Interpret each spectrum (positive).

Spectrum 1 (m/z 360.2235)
86.0967 2
87.0443 100 C4H7O2+
89.0599 11 C4H9O2+
95.0493 3
99.0442 3
113.0599 7 C6H9O2+
117.0912 3
131.0705 27 C6H11O3+
133.0863 4
175.0968 6 C8H15O4+
219.1230 12
307.1764 4 C14H27O7+
Assignment: The ion is C14H34NO9+. This ion alone may not settle the call. Retention time: 181 s.

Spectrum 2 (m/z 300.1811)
87.0443 7 C4H7O2+
89.0599 31 C4H9O2+
101.0599 9 C5H9O2+
115.0756 51 C6H11O2+
116.0709 3
117.0548 29 C5H9O3+
126.0915 3
133.0862 18 C6H13O3+
176.0377 4
177.1126 5 C8H17O4+
179.0918 3
226.1443 12 C12H20NO3+
240.0883 3
240.1599 100 C13H22NO3+
282.1721 3
283.1755 15
300.1826 64 C15H26NO5+ (precursor)
Assignment: The ion is C15H26NO5+. Retention time: 183 s.

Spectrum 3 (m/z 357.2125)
81.0703 4
83.0494 100 C5H7O+
84.0811 4
85.0649 6 C5H9O+
86.0967 4
87.0444 18 C4H7O2+
89.0599 62 C4H9O2+
97.0652 3
99.0443 4
101.0599 21 C5H9O2+
103.0392 8 C4H7O3+
103.0758 3
104.0426 3
107.0704 3
109.0652 7 C7H9O+
115.0758 9 C6H11O2+
127.0756 55 C7H11O2+
128.0708 3
130.0865 4
133.0862 50 C6H13O3+
145.0862 16 C7H13O3+
146.0605 12
151.0968 3
159.1021 4 C8H15O3+
169.1340 3
171.1019 9 C9H15O3+
182.0806 3
200.1038 5
207.1229 4
247.0975 3
251.1491 4
266.1323 3
271.1663 5
297.1470 3
339.1587 6
339.1931 6
Assignment: C15H33O9+; most likely C15H32O9 as [M+H]+. No structure assigned. Class: Organooxygen compounds. Retention time: 185 s.

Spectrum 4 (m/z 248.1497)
83.0493 5 C5H7O+
85.0286 3
85.0650 4
88.0759 100 C4H10NO+
97.0651 5 C6H9O+
100.0760 2
105.9352 2
106.0864 85 C4H12NO2+
111.0443 20 C6H7O2+
115.0755 15 C6H11O2+
127.0756 4
128.0709 3
129.0548 10 C6H9O3+
143.0707 6 C7H11O3+
146.0605 4
147.0639 6
149.9613 19
155.0706 7 C8H11O3+
161.0814 4 C7H13O4+
167.0718 2
167.9720 10
170.0813 7 C8H12NO3+
173.0813 3
187.0969 16 C9H15O4+
188.0712 7
189.0744 17
198.0763 27
198.1127 8 C10H16NO3+
204.0086 6
213.0762 3
216.1236 32 C10H18NO4+
230.1028 3
230.1208 3
230.1420 7
233.1411 6
248.1506 6 C11H22NO5+ (precursor)
Assignment: C11H22NO5+; most likely C11H21NO5 as [M+H]+. No structure assigned. Retention time: 186 s.
Chance of each structure for C11H21NO5 [M+H]+: 7-[bis(2-hydroxyethyl)amino]-7-oxoheptanoic acid, O=C(O)CCCCCC(=O)N(CCO)CCO 8%; O=C(O)CCCCCC(=O)OCCNCCO (in silico) 6%; other 86%

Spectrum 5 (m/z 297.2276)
84.0811 4
87.0443 4 C4H7O2+
89.0598 9 C4H9O2+
93.0702 4
95.0494 3
99.0444 3
101.0598 12 C5H9O2+
103.0392 4 C4H7O3+
103.0755 4 C5H11O2+
105.0701 3
107.0856 3
111.0555 4
115.0754 6 C6H11O2+
117.0548 11 C5H9O3+
117.0912 33 C6H13O2+
119.0858 4
131.1069 37 C7H15O2+
135.0807 3
149.1175 100 C7H17O3+
163.0755 3
171.0772 3
173.0966 4
177.0910 3
191.0701 3
215.1072 4
219.1026 3
223.1083 3
233.0816 5
237.0876 4
251.1406 4
261.1136 4
265.0840 4
265.1198 3
279.0997 3
279.1357 8
279.1712 8
Assignment: The ion is C14H33O6+. Retention time: 188 s.

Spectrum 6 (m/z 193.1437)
81.0701 3
87.0443 4 C4H7O2+
87.0806 8 C5H11O+
89.0599 9 C4H9O2+
91.0545 3
91.0755 4 C4H11O2+
93.0700 2
99.0807 2
103.0392 80 C4H7O3+
103.0755 100 C5H11O2+
105.0701 6 C8H9+
107.0703 3
107.0856 3
109.1014 2
117.0548 9
117.0911 20 C6H13O2+
119.0858 5
131.0703 5 C6H11O3+
133.0650 4
133.1014 6
147.0807 5
147.1171 4
165.1023 13
175.0741 3
Assignment: C9H21O4+; most likely C9H20O4 as [M+H]+. No structure assigned. Class: Organooxygen compounds. Retention time: 188 s.

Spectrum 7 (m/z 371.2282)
87.0443 4 C4H7O2+
89.0599 100 C4H9O2+
107.0704 2
133.0861 54 C6H13O3+
177.1125 12 C8H17O4+
371.2274 4 C16H35O9+ (precursor)
Assignment: The ion is C16H35O9+. Class: Organooxygen compounds. Retention time: 190 s.

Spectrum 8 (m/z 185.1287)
83.0857 26 C6H11+
126.0915 100 C7H12NO+
168.1021 6 C9H14NO2+
185.1287 31 C9H17N2O2+ (precursor)
Assignment: The ion is C9H17N2O2+. Retention time: 190 s.

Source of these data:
Source given for the study: environmental samples
MS platform: Q Exactive
Preparation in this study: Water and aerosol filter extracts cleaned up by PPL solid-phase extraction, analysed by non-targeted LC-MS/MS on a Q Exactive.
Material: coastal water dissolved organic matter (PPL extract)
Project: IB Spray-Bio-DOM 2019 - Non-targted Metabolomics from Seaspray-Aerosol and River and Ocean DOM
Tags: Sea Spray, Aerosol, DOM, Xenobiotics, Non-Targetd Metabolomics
